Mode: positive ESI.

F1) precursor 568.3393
strong (>30%): 184.0732 [C5H15NO4P+] 104.1073 [C5H14NO+] 86.0968 [C5H12N+]
medium (5-30%): 124.9999 [C2H6O4P+] 60.0814 [C3H10N+] 568.3384 [precursor]
weak (<5%): 71.0735 98.9845 185.0768 426.3273 550.3281 425.3250 85.0290 91.0545 57.0706 105.1103 67.0550 87.1001 79.0548 81.0703 71.0860 56.0501 95.0860
Annotation: Fragments are those of a lysophosphatidylcholine. Mass fits LPC 22:6, C30H50NO7P, as [M+H]+. Observed at 3.1 min.

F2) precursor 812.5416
strong (>30%): 184.0733 [C5H15NO4P+] 86.0969 [C5H12N+]
medium (5-30%): 124.9999 [C2H6O4P+] 60.0815 [C3H10N+]
weak (<5%): 185.0769 98.9845 71.0735 104.1073 87.1002 67.0548 91.0546 81.0704
Annotation: Ion formula C44H79NO10P+; adduct and structure open. Confidence 0.97. Observed at 3.2 min.

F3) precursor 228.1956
strong (>30%): 95.0859 [C7H11+ loss of C6H15NO2] 81.0704 [C6H9+ loss of C7H17NO2] 67.0548 [C5H7+ loss of C8H19NO2] 109.1014 [C8H13+ loss of C5H13NO2] 175.1481 [C13H19+ loss of 2 H2O + NH3] 55.0550 [C4H7+ loss of C9H19NO2] 83.0860 [C6H11+ loss of C7H15NO2]
medium (5-30%): 69.0705 [C5H9+ loss of C8H17NO2] 193.1586 [C13H21O+ loss of H2O + NH3] 97.1015 [C7H13+ loss of C6H13NO2] 93.0703 [C7H9+ loss of C6H17NO2] 228.1960 [precursor] 79.0548 [C6H7+ loss of C7H19NO2] 133.1012 [C10H13+ loss of C3H13NO2] 211.1689 [C13H23O2+ loss of NH3] 119.0855 [C9H11+ loss of C4H15NO2] 107.0858 [C8H11+ loss of C5H15NO2] 147.1167 [C11H15+ loss of C2H11NO2] 97.0652 [C6H9O+ loss of C7H17NO] 91.0546 [C7H7+ loss of C6H19NO2] 121.1010 [C9H13+ loss of C4H13NO2] 105.0702 [C8H9+ loss of C5H17NO2] 111.0807 [C7H11O+ loss of C6H15NO] 96.0893 57.0706 [C4H9+ loss of C9H17NO2] 151.1479 [C11H19+ loss of C2H7NO2] 149.1324 [C11H17+ loss of C2H9NO2] 123.1169 [C9H15+ loss of C4H11NO2]
Annotation: Ion formula C13H26NO2+; adduct and structure open. Confidence 1.00. Observed at 3.2 min.

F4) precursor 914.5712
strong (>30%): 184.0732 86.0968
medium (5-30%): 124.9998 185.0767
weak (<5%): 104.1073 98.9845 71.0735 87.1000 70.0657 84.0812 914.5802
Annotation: No confident match or formula. Observed at 3.2 min.

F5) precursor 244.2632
strong (>30%): 244.2632 [precursor]
medium (5-30%): 57.0706 [C4H9+ loss of C11H25NO] 62.0607 [C2H8NO+ loss of C13H26] 71.0861 [C5H11+ loss of C10H23NO]
weak (<5%): 85.1016 [C6H13+ loss of C9H21NO] 226.1801 198.1852 226.2528 [C15H32N+ loss of H2O] 85.0288 69.0704 [C5H9+ loss of C10H25NO] 81.0705 [C6H9+ loss of C9H25NO] 55.0550 [C4H7+ loss of C11H27NO] 83.0861 [C6H11+ loss of C9H23NO] 67.0548 [C5H7+ loss of C10H27NO] 93.0701 58.0658 [C3H8N+ loss of C12H26O] 172.0865 95.0859 [C7H11+ loss of C8H23NO] 91.0547 121.1014 107.0857 131.0854 58.0739 72.0895 163.1480 86.0967 79.0546 117.0699
Annotation: Ion C15H34NO+, likely [M+H]+ of C15H33NO; structure open. Confidence 0.94. Observed at 3.2 min.
Structure candidates for C15H33NO [M+H]+, most likely first: 2-(tridecan-2-ylamino)ethanol, CCCCCCCCCCCC(C)NCCO (15%); none of these (85%)

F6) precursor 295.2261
strong (>30%): 277.2158 [C18H29O2+ loss of H2O] 67.0549 [C5H7+] 81.0704 [C6H9+] 93.0702 [C7H9+] 71.0861 [C5H11+] 95.0859 [C7H11+] 55.0550 [C4H7+] 79.0548 [C6H7+] 69.0705 [C5H9+] 151.1118 [C10H15O+ loss of C8H16O2] 91.0547 [C7H7+] 107.0858 [C8H11+ loss of C10H20O3]
medium (5-30%): 295.2270 [precursor] 179.1432 [C12H19O+ loss of C6H12O2] 99.0809 [C6H11O+ loss of C12H20O2] 109.1014 [C8H13+ loss of C10H18O3] 83.0860 [C6H11+] 105.0701 [C8H9+ loss of C10H22O3] 81.0340 [C5H5O+] 95.0495 [C6H7O+] 121.1014 [C9H13+ loss of C9H18O3] 97.1016 [C7H13+ loss of C11H18O3] 133.1012 [C10H13+ loss of C8H18O3] 161.1326 [C12H17+ loss of C6H14O3] 278.2188 147.1168 [C11H15+ loss of C7H16O3] 135.1166 [C10H15+ loss of C8H16O3] 125.0962 [C8H13O+ loss of C10H18O2]
Annotation: Ion formula C18H31O3+; adduct and structure open. Confidence 1.00. Observed at 3.2 min.

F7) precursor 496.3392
strong (>30%): 184.0733 [C5H15NO4P+] 104.1073 [C5H14NO+] 86.0969 [C5H12N+]
medium (5-30%): 496.3395 [precursor] 124.9999 [C2H6O4P+] 60.0815 [C3H10N+] 478.3290 [C24H49NO6P+ loss of H2O]
weak (<5%): 71.0736 185.0767 105.1105 57.0706 87.1000 98.9846 479.3319 313.2727 58.0660 71.0862 95.0859 56.0503
Annotation: Lipid: LPC 16:0 (C24H50NO7P, [M+H]+). Observed at 3.3 min.

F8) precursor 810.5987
strong (>30%): 184.0733 [C5H15NO4P+] 86.0969 [C5H12N+]
medium (5-30%): 124.9999 [C2H6O4P+] 60.0815 [C3H10N+] 185.0769
weak (<5%): 71.0736 98.9845 104.1073 87.1001 186.0779 146.9819
Annotation: Fragments are those of a phosphatidylcholine. Mass fits PC 38:4, C46H84NO8P, as [M+H]+. Observed at 3.3 min.

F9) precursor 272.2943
strong (>30%): 272.2945 [precursor]
medium (5-30%): 57.0706 [C4H9+] 62.0608 [C2H8NO+] 71.0861 [C5H11+] 90.0554 85.1016 [C6H13+ loss of C11H25NO]
weak (<5%): 81.0703 [C6H9+ loss of C11H29NO] 121.0286 95.0858 [C7H11+ loss of C10H27NO] 67.0549 [C5H7+] 254.2839 [C17H36N+ loss of H2O] 79.0547 55.0549 [C4H7+] 69.0704 [C5H9+] 91.0546 109.1014 [C8H13+ loss of C9H25NO] 93.0701 58.0658 [C3H8N+] 105.0701 119.0858 58.0740 157.1012 121.1013 133.1008
Annotation: Best ion formula, uncertain: C17H38NO+. Confidence 0.58. Observed at 3.3 min.
Structure candidates for C17H37NO [M+H]+, most likely first: CCCCCCCCCCCCCC(C)NCCO (in silico) (11%); none of these (89%)

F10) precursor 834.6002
strong (>30%): 184.0733 [C5H15NO4P+] 86.0969 [C5H12N+]
medium (5-30%): 124.9999 [C2H6O4P+] 60.0815 [C3H10N+]
weak (<5%): 185.0768 98.9844 71.0735 104.1073 87.1001
Annotation: Fragments are those of a phosphatidylcholine. Mass fits PC 40:6, C48H84NO8P, as [M+H]+. Observed at 3.3 min.

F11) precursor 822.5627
strong (>30%): 184.0734 [C5H15NO4P+] 86.0969 [C5H12N+]
medium (5-30%): 124.9999 [C2H6O4P+] 60.0815 [C3H10N+] 185.0769
weak (<5%): 71.0736 98.9845 104.1073 87.1001 91.0546 81.0704 67.0549 79.0548
Annotation: Ion C46H81NO9P+, likely [M+H]+ of C46H80NO9P; structure open. Confidence 0.91. Observed at 3.3 min.

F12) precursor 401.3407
strong (>30%): 401.3409 [precursor]
medium (5-30%): 81.0704 [C6H9+] 95.0859 [C7H11+] 109.1014 [C8H13+] 69.0705 [C5H9+] 85.0289 [C4H5O2+] 93.0703 [C7H9+] 107.0858 [C8H11+] 175.1116 [C12H15O+] 67.0549 [C5H7+] 57.0706 [C4H9+] 157.1010 [C12H13+] 383.3307 [C27H43O+ loss of H2O] 79.0548 [C6H7+] 83.0860 [C6H11+] 105.0702 [C8H9+] 159.1168 [C12H15+]
weak (<5%): 55.0550 [C4H7+] 135.1169 [C10H15+] 145.1010 [C11H13+] 71.0861 [C5H11+] 133.1012 [C10H13+] 119.0855 [C9H11+] 365.3185 121.1015 [C9H13+] 91.0546 [C7H7+] 123.1170 [C9H15+] 131.0856 [C10H11+]
Annotation: Ion C27H45O2+, likely [M+H]+ of C27H44O2; structure open. Class: Steroids and steroid derivatives. Confidence 0.93. Observed at 3.3 min.
Structure candidates for C27H44O2 [M+H]+, most likely first: 7-Oxocholesterol, CC(C)CCCC(C)C1CCC2C3C(=O)C=C4CC(O)CCC4(C)C3CCC12C (30%); 7-Dehydrocholesterol 5,6-oxide, CC(C)CCCC(C)C1CCC2C3=CC4OC45CC(O)CCC5(C)C3CCC21C (8%); C=C1CC(O)C(O)CC1=CC=C1CCCC2(C)C1CCC2C(C)CCCC(C)C (6%); alfacalcidol, C=C1C(=CC=C2CCCC3(C)C2CCC3C(C)CCCC(C)C)CC(O)CC1O (6%); CC(C)CCCC(C)C1CCC2C3CC(=O)C4C(=O)CCCC4(C)C3CCC12C (4%); none of these (46%)

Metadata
Organism: Mus musculus
Acquired on: Q Exactive
Sample: material: heart slices; method: C8 column, positive mode, Q Exactive; latitude and longitude as deposited: 35.19 N, 97.44 W; extract: aqueous only, no organic extraction
Study: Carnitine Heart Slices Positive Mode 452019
